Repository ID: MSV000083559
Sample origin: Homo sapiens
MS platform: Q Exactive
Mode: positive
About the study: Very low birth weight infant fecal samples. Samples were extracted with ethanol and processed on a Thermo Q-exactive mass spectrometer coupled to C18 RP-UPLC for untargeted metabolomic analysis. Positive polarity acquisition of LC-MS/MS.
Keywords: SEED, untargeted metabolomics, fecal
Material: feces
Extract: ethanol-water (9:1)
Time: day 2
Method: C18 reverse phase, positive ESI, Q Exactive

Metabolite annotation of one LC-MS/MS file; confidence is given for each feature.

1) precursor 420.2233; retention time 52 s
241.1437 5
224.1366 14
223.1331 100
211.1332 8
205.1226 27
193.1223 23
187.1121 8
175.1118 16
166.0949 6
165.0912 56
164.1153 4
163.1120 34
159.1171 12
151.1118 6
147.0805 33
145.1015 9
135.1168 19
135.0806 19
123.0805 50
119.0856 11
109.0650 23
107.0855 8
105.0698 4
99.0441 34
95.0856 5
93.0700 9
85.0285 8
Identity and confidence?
C19H34NO9+; most likely C19H30O9 as [M+NH4]+. No structure assigned.
Fragment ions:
  m/z 241.1437 C13H21O4+
  m/z 223.1331 C13H19O3+
  m/z 211.1332 C12H19O3+
  m/z 205.1226 C13H17O2+
  m/z 193.1223 C12H17O2+
  m/z 187.1121 C13H15O+
  m/z 175.1118 C12H15O+
  m/z 165.0912 C10H13O2+
  m/z 163.1120 C11H15O+
  m/z 159.1171 C12H15+
  m/z 151.1118 C10H15O+
  m/z 147.0805 C10H11O+
  m/z 145.1015 C11H13+
  m/z 135.1168 C10H15+
  m/z 135.0806 C9H11O+
  m/z 123.0805 C8H11O+
  m/z 119.0856 C9H11+
  m/z 109.0650 C7H9O+
  m/z 107.0855 C8H11+
  m/z 105.0698 C8H9+
  m/z 99.0441 C5H7O2+
  m/z 95.0856 C7H11+
  m/z 93.0700 C7H9+
  m/z 85.0285 C4H5O2+

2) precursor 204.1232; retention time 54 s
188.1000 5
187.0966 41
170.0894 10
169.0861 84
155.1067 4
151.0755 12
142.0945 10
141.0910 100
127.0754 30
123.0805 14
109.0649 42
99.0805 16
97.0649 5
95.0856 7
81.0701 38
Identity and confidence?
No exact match. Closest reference: gamma-Octanolactone, CCCCC1CCC(=O)O1 ([M+NH4]+ 160.1332), shifted by +43.9898 (+CO2). So [M+NH4]+ of C9H14O4. The formula is firmer than the structure.
Fragment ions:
  m/z 187.0966 C9H15O4+
  m/z 169.0861 C9H13O3+
  m/z 151.0755 C9H11O2+
  m/z 141.0910 C8H13O2+
  m/z 127.0754 C7H11O2+
  m/z 81.0701 C6H9+

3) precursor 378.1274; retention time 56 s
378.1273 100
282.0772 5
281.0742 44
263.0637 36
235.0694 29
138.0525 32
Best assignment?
C15H21N3NaO7+; most likely C15H21N3O7 as [M+Na]+. No structure assigned.
Fragment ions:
  m/z 378.1273 C15H21N3NaO7+ precursor
  m/z 281.0742 C10H14N2NaO6+
  m/z 263.0637 C10H12N2NaO5+
  m/z 235.0694 C9H12N2NaO4+
  m/z 138.0525 C5H9NNaO2+
Candidates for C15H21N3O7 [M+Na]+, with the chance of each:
  O=C(O)CCC(NC(=O)C1CCC(=O)N1)C(=O)N1CCCC1C(=O)O (in silico), p=0.20
  not listed, p=0.80

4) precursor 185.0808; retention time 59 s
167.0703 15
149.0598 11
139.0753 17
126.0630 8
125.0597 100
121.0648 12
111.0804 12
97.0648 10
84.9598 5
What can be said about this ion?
The ion is C9H13O4+.
Fragment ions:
  m/z 167.0703 C9H11O3+
  m/z 149.0598 C9H9O2+
  m/z 139.0753 C8H11O2+
  m/z 125.0597 C7H9O2+
  m/z 121.0648 C8H9O+
  m/z 111.0804 C7H11O+
  m/z 97.0648 C6H9O+

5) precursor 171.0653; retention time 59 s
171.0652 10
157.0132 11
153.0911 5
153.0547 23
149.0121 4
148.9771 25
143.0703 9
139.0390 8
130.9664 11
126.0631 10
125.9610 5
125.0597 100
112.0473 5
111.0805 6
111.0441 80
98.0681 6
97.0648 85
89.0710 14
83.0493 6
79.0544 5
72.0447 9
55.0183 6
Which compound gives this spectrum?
The ion is C8H11O4+.
Fragment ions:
  m/z 171.0652 C8H11O4+ precursor
  m/z 153.0547 C8H9O3+
  m/z 143.0703 C7H11O3+
  m/z 139.0390 C7H7O3+
  m/z 125.0597 C7H9O2+
  m/z 111.0441 C6H7O2+
  m/z 97.0648 C6H9O+
  m/z 83.0493 C5H7O+
  m/z 79.0544 C6H7+
  m/z 55.0183 C3H3O+

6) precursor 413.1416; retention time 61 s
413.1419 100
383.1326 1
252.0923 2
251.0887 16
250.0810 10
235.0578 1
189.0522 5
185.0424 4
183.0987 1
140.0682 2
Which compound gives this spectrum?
C17H26NaO10+; most likely C17H26O10 as [M+Na]+. No structure assigned.
Fragment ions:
  m/z 413.1419 C17H26NaO10+ precursor
  m/z 383.1326 C16H24NaO9+
  m/z 251.0887 C11H16NaO5+
  m/z 250.0810 C11H15NaO5+•
  m/z 235.0578 C10H12NaO5+
  m/z 189.0522 C9H10NaO3+
  m/z 185.0424 C6H10NaO5+
  m/z 183.0987 C8H16NaO3+
Candidates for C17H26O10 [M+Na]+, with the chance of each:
  COc1cc(CC(O)CO)cc(OC)c1OC1OC(CO)C(O)C(O)C1O, p=0.48
  not listed, p=0.52

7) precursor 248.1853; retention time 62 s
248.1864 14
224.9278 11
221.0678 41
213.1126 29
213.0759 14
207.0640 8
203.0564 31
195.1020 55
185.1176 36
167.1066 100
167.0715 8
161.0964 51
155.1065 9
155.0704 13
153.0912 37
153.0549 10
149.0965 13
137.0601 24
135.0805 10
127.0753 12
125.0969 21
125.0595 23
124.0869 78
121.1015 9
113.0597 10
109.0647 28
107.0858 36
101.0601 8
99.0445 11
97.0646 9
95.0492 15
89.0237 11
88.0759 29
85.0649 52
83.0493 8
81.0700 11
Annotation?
The ion is C12H26NO4+.
Fragment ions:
  m/z 248.1864 C12H26NO4+ precursor
  m/z 185.1176 C10H17O3+
  m/z 167.1066 C10H15O2+
  m/z 155.1065 C9H15O2+
  m/z 153.0912 C9H13O2+
  m/z 149.0965 C10H13O+
  m/z 135.0805 C9H11O+
  m/z 127.0753 C7H11O2+
  m/z 125.0969 C8H13O+
  m/z 125.0595 C7H9O2+
  m/z 121.1015 C9H13+
  m/z 113.0597 C6H9O2+
  m/z 109.0647 C7H9O+
  m/z 107.0858 C8H11+
  m/z 101.0601 C5H9O2+
  m/z 99.0445 C5H7O2+
  m/z 97.0646 C6H9O+
  m/z 95.0492 C6H7O+
  m/z 89.0237 C3H5O3+
  m/z 85.0649 C5H9O+
  m/z 83.0493 C5H7O+
  m/z 81.0700 C6H9+

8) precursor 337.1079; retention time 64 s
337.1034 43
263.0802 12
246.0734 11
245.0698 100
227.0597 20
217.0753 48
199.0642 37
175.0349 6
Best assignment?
Unknown.

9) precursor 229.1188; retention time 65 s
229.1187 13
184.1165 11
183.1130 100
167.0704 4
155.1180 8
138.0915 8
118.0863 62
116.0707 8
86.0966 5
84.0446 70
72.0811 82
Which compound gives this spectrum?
The ion is C10H17N2O4+. Likely class: Carboxylic acids and derivatives.
Fragment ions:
  m/z 229.1187 C10H17N2O4+ precursor
  m/z 183.1130 C9H15N2O2+
  m/z 167.0704 C9H11O3+
  m/z 155.1180 C8H15N2O+
  m/z 138.0915 C8H12NO+
  m/z 118.0863 C5H12NO2+
  m/z 116.0707 C5H10NO2+
  m/z 86.0966 C5H12N+
  m/z 84.0446 C4H6NO+
  m/z 72.0811 C4H10N+

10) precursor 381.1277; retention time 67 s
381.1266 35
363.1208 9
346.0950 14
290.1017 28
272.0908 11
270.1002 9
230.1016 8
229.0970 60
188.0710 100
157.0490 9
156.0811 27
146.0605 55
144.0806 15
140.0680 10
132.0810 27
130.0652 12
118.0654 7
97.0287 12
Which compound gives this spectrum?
C17H21N2O8+; most likely C17H20N2O8 as [M+H]+. No structure assigned.
Fragment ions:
  m/z 381.1266 C17H21N2O8+ precursor
  m/z 363.1208 C17H19N2O7+
  m/z 290.1017 C15H16NO5+
  m/z 272.0908 C15H14NO4+
  m/z 229.0970 C13H13N2O2+
  m/z 188.0710 C11H10NO2+
  m/z 157.0490 C7H9O4+
  m/z 156.0811 C11H10N+
  m/z 146.0605 C9H8NO+
  m/z 144.0806 C10H10N+
  m/z 132.0810 C9H10N+
  m/z 130.0652 C9H8N+
  m/z 118.0654 C8H8N+
  m/z 97.0287 C5H5O2+
Candidates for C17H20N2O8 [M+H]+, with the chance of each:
  O=C(O)C(Cc1c[nH]c2ccccc12)NC(=O)C1OC(O)C(O)C(O)C1O (in silico), p=0.06
  NC(Cc1cn(C2OC(C(=O)O)C(O)C(O)C2O)c2ccccc12)C(=O)O (in silico), p=0.04
  not listed, p=0.90

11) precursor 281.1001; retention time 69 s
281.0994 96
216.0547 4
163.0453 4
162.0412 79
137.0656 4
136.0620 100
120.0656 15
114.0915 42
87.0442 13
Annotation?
C10H13N6O4+; most likely C10H12N6O4 as [M+H]+. No structure assigned.
Fragment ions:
  m/z 281.0994 C10H13N6O4+ precursor
  m/z 162.0412 C6H4N5O+
  m/z 136.0620 C5H6N5+
  m/z 120.0656 C4H10NO3+
  m/z 87.0442 C4H7O2+
Candidates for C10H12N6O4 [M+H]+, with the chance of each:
  3-hydroxy-2-(7H-purin-6-ylcarbamoylamino)butanoic acid, CC(O)C(NC(=O)Nc1ncnc2nc[nH]c12)C(=O)O, p=0.27
  not listed, p=0.73

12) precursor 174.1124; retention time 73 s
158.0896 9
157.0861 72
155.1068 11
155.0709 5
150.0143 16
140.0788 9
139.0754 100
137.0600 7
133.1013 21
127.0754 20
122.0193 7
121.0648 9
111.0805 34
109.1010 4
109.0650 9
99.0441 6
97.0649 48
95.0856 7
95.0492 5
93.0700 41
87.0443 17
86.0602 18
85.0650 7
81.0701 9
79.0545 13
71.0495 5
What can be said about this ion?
C8H16NO3+; most likely C8H12O3 as [M+NH4]+. No structure assigned.
Fragment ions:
  m/z 157.0861 C8H13O3+
  m/z 139.0754 C8H11O2+
  m/z 127.0754 C7H11O2+
  m/z 121.0648 C8H9O+
  m/z 111.0805 C7H11O+
  m/z 109.0650 C7H9O+
  m/z 99.0441 C5H7O2+
  m/z 97.0649 C6H9O+
  m/z 95.0856 C7H11+
  m/z 95.0492 C6H7O+
  m/z 93.0700 C7H9+
  m/z 87.0443 C4H7O2+
  m/z 85.0650 C5H9O+
  m/z 81.0701 C6H9+
  m/z 79.0545 C6H7+
  m/z 71.0495 C4H7O+
